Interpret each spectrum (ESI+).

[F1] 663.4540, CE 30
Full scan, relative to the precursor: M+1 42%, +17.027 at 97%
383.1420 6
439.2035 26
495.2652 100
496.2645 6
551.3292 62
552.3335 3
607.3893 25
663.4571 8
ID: Level 2: Tris(2,4-di-tert-butylphenyl)phosphate | C42H63O4P | [M+H]+ | CC(C)(C)c1ccc(OP(=O)(Oc2ccc(C(C)(C)C)cc2C(C)(C)C)Oc2ccc(C(C)(C)C)cc2C(C)(C)C)c(C(C)(C)C)c1. Compound class: Organic acids and derivatives > Organic phosphoric acids and derivatives. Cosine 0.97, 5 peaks. Retention time: 1047 s.
Fragment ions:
  663.4571: precursor
  607.3893: C38H56O4P+ (loss of C4H8)
  551.3292: C34H48O4P+
  495.2652: C30H40O4P+
  439.2035: C26H32O4P+

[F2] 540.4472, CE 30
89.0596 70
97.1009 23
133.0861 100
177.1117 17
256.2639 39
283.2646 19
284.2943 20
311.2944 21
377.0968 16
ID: The ion is C28H62NO8+. Class: Organooxygen compounds. Retention time: 1047 s.
Fragment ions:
  284.2943: C18H38NO+
  256.2639: C16H34NO+
  97.1009: C7H13+

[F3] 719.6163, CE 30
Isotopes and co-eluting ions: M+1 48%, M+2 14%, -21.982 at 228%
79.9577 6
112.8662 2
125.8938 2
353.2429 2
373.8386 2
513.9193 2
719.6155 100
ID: No confident match or formula. Retention time: 1048 s.

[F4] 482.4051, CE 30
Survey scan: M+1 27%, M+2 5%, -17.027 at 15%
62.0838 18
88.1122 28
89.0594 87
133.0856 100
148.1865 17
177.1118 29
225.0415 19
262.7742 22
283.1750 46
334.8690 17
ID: The ion is C25H56NO7+. Class: Organooxygen compounds. Retention time: 1048 s.
Fragment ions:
  283.1750: C12H27O7+

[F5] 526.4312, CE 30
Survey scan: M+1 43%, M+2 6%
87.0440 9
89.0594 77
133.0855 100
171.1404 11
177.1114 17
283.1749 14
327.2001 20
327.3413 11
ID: Ion C27H60NO8+, likely [M+NH4]+ of C27H56O8; structure open. Class: Organooxygen compounds. Retention time: 1048 s.
Chance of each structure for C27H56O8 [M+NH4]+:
  CCCCCCCCCCCCCOCCOCCOCCOCCOCCOCCOCCO: 0.19
  CCCCCCCCCCCC(C)OCCOCCOCCOCCOCCOCCOCCO (in silico): 0.10
  other: 0.71
Fragment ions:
  327.2001: C14H31O8+
  283.1749: C12H27O7+
  87.0440: C4H7O2+

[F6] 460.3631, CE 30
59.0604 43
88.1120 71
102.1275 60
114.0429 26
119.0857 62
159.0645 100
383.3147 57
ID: The ion is C25H50NO6+. Retention time: 1049 s.
Fragment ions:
  383.3147: C23H43O4+ (loss of C2H7NO2)
  159.0645: C7H11O4+
  119.0857: C9H11+

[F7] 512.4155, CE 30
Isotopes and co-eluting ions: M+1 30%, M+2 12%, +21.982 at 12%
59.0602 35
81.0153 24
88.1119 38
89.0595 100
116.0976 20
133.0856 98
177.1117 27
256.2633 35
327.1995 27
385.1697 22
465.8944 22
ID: The ion is C26H58NO8+. Class: Organooxygen compounds. Retention time: 1049 s.
Fragment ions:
  256.2633: C16H34NO+
  177.1117: C8H17O4+
  133.0856: C6H13O3+
  89.0595: C4H9O2+

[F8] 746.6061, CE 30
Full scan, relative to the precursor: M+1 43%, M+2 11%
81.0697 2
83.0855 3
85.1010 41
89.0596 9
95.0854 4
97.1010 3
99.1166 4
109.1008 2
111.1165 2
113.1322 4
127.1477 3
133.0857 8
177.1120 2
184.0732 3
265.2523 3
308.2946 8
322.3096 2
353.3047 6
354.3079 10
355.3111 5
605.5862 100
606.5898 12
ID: The ion is C42H85NO7P+. Class: Glycerophospholipids. Retention time: 1050 s.
Fragment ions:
  605.5862: C40H77O3+
  353.3047: C22H41O3+
  308.2946: C20H38NO+
  85.1010: C6H13+

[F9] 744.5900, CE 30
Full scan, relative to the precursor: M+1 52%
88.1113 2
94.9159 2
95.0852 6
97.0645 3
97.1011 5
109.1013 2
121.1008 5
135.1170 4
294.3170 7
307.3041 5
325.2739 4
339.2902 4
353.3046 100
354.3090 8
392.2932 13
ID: The ion is C42H83NO7P+. Class: Glycerophospholipids. Retention time: 1050 s.
Fragment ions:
  392.2932: C27H38NO+
  353.3046: C22H41O3+
  325.2739: C20H37O3+
  135.1170: C10H15+
  121.1008: C9H13+
  97.1011: C7H13+
  95.0852: C7H11+

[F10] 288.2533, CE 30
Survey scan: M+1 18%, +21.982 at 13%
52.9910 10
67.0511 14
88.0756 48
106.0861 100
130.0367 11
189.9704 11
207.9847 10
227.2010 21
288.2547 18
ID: Lauryl diethanolamide, CCCCCCCCCCCC(=O)N(CCO)CCO or a close isomer (C16H33NO3, [M+H]+). Class: Fatty Acyls. Retention time: 1050 s.
Chance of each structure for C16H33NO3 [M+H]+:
  Lauryl diethanolamide, CCCCCCCCCCCC(=O)N(CCO)CCO: 0.15
  other: 0.85
Fragment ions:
  288.2547: precursor
  227.2010: C14H27O2+ (loss of C2H7NO)
  106.0861: C4H12NO2+
  88.0756: C4H10NO+

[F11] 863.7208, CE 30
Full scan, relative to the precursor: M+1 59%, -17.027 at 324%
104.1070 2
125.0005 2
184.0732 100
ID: The ion is C48H100N2O8P+. Retention time: 1050 s.
Fragment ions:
  184.0732: C5H15NO4P+

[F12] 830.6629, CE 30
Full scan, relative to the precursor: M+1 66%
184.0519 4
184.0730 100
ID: PC 39:1, C47H92NO8P, [M+H]+; phosphatidylcholine by its class-specific fragments. Retention time: 1051 s.
Fragment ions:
  184.0730: C5H15NO4P+

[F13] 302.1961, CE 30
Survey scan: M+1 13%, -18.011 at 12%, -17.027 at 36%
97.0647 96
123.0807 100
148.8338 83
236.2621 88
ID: The ion is C15H28NO5+. Retention time: 1052 s.
Fragment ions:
  123.0807: C8H11O+
  97.0647: C6H9O+

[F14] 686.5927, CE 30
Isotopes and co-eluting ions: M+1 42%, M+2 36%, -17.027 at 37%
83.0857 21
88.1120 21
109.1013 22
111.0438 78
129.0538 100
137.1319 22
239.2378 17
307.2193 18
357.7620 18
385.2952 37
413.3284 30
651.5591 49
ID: The ion is C40H80NO7+. Retention time: 1052 s.
Fragment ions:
  385.2952: C22H41O5+
  137.1319: C10H17+
  129.0538: C6H9O3+
  111.0438: C6H7O2+
  109.1013: C8H13+
  83.0857: C6H11+

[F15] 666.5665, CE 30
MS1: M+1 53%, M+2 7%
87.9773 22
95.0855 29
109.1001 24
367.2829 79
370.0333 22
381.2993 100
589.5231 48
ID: Ion C40H76NO6+, likely [M+NH4]+ of C40H72O6; structure open. Class: Glycerolipids. Retention time: 1052 s.
Fragment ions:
  381.2993: C23H41O4+
  367.2829: C22H39O4+
  109.1001: C8H13+
  95.0855: C7H11+

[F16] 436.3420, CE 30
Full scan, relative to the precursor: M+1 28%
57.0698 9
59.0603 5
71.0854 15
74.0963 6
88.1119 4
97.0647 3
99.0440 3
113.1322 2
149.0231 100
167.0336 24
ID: Ion C26H46NO4+, likely [M+NH4]+ of C26H42O4; structure open. Class: Benzene and substituted derivatives. Retention time: 1053 s.
Fragment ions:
  167.0336: C8H7O4+
  149.0231: C8H5O3+
  71.0854: C5H11+
  57.0698: C4H9+

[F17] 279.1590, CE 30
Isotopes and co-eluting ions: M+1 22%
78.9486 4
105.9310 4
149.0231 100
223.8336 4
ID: The ion is C16H23O4+. Class: Benzene and substituted derivatives. Retention time: 1053 s.
Chance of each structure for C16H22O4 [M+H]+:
  Diisobutyl phthalate, CC(C)COC(=O)c1ccccc1C(=O)OCC(C)C: 0.26
  Dibutyl phthalate, CCCCOC(=O)c1ccccc1C(=O)OCCCC: 0.06
  Octyl hydrogen phthalate, CCCCCCCCOC(=O)c1ccccc1C(=O)O: 0.05
  other: 0.63
Fragment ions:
  149.0231: C8H5O3+

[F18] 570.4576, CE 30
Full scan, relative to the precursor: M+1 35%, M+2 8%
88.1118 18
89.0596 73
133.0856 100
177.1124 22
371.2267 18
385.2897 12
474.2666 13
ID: Ion C29H64NO9+, likely [M+NH4]+ of C29H60O9; structure open. Class: Organooxygen compounds. Retention time: 1053 s.
Chance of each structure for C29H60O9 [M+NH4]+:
  CCCCCCCCCCCC(C)OCCOCCOCCOCCOCCOCCOCCOCCO: 0.26
  CCCCCCCCCCCCCOCCOCCOCCOCCOCCOCCOCCOCCO: 0.14
  CCCCCCCCCCC(CC)OCCOCCOCCOCCOCCOCCOCCOCCO (in silico): 0.04
  CCCCCCC(CCCCCC)OCCOCCOCCOCCOCCOCCOCCOCCO (in silico): 0.03
  other: 0.53
Fragment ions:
  371.2267: C16H35O9+
  177.1124: C8H17O4+
  133.0856: C6H13O3+
  89.0596: C4H9O2+

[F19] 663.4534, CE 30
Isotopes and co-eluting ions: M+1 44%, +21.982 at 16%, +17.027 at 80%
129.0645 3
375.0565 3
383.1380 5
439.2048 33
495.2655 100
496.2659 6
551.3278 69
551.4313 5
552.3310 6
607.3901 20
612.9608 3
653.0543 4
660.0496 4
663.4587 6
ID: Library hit: Tris(2,4-di-tert-butylphenyl)phosphate; C42H63O4P; [M+H]+; CC(C)(C)c1ccc(OP(=O)(Oc2ccc(C(C)(C)C)cc2C(C)(C)C)Oc2ccc(C(C)(C)C)cc2C(C)(C)C)c(C(C)(C)C)c1. Stereochemistry is not determined. Class: Organic phosphoric acids and derivatives. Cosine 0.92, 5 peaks. Retention time: 1053 s.
Fragment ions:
  663.4587: precursor
  607.3901: C38H56O4P+ (loss of C4H8)
  551.3278: C34H48O4P+
  495.2655: C30H40O4P+

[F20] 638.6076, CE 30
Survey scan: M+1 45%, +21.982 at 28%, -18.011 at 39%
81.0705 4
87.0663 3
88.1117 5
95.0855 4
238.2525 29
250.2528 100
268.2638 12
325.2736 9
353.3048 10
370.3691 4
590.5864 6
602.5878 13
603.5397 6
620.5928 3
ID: The ion is C40H80NO4+. Retention time: 1054 s.
Fragment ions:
  602.5878: C40H76NO2+ (loss of 2 H2O)
  590.5864: C39H76NO2+ (loss of CH4O2)
  353.3048: C22H41O3+
  325.2736: C20H37O3+
  268.2638: C17H34NO+
  250.2528: C17H32N+
  238.2525: C16H32N+
  88.1117: C5H14N+

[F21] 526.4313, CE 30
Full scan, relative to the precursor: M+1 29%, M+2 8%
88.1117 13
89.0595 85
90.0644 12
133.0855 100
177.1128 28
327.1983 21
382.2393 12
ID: Ion C27H60NO8+, likely [M+NH4]+ of C27H56O8; structure open. Class: Organooxygen compounds. Retention time: 1054 s.
Chance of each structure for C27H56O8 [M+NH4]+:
  CCCCCCCCCCCCCOCCOCCOCCOCCOCCOCCOCCO: 0.19
  CCCCCCCCCCCC(C)OCCOCCOCCOCCOCCOCCOCCO (in silico): 0.10
  other: 0.71

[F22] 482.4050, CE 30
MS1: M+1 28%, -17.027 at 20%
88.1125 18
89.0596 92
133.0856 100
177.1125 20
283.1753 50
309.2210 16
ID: Ion C25H56NO7+, likely [M+NH4]+ of C25H52O7; structure open. Class: Organooxygen compounds. Retention time: 1055 s.
Chance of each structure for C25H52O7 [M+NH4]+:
  CCCCCCCCCCCCCOCCOCCOCCOCCOCCOCCO: 0.28
  CCCCCCCCCCCC(C)OCCOCCOCCOCCOCCOCCO (in silico): 0.06
  other: 0.66
Fragment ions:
  283.1753: C12H27O7+

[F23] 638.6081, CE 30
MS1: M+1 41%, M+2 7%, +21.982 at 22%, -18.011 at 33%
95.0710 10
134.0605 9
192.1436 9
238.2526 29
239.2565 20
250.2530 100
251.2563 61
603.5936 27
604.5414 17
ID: Lipid Cer 40:1;O3 (C40H79NO4, [M+H]+); chains and positions are not fixed. Retention time: 1055 s.
Fragment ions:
  250.2530: C17H32N+
  238.2526: C16H32N+
  134.0605: C8H8NO+

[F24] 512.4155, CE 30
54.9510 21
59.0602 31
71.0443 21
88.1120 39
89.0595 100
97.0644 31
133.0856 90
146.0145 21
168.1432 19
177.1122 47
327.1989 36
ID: The ion is C26H58NO8+. Class: Organooxygen compounds. Retention time: 1055 s.
Fragment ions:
  177.1122: C8H17O4+
  133.0856: C6H13O3+
  97.0644: C6H9O+
  89.0595: C4H9O2+

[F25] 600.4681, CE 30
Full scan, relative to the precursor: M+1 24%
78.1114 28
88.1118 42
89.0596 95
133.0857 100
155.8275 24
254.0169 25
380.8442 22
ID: The ion is C30H66NO10+. Class: Organooxygen compounds. Retention time: 1055 s.
Fragment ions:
  133.0857: C6H13O3+
  89.0596: C4H9O2+

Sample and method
Species: Caenorhabditis elegans
Acquired on: Thermo Orbitrap ID-X Tribrid
Study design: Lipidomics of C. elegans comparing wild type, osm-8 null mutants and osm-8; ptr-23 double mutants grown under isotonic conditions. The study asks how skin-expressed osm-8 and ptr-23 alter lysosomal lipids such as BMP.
Genotype: osm-8(dr170) mutant
Method: positive mode lipidomics, C18
Medium: NGM plates with OP50, 51 mM NaCl
Material: whole worms (day 1 adults)
Time: day 1 adult
Dataset: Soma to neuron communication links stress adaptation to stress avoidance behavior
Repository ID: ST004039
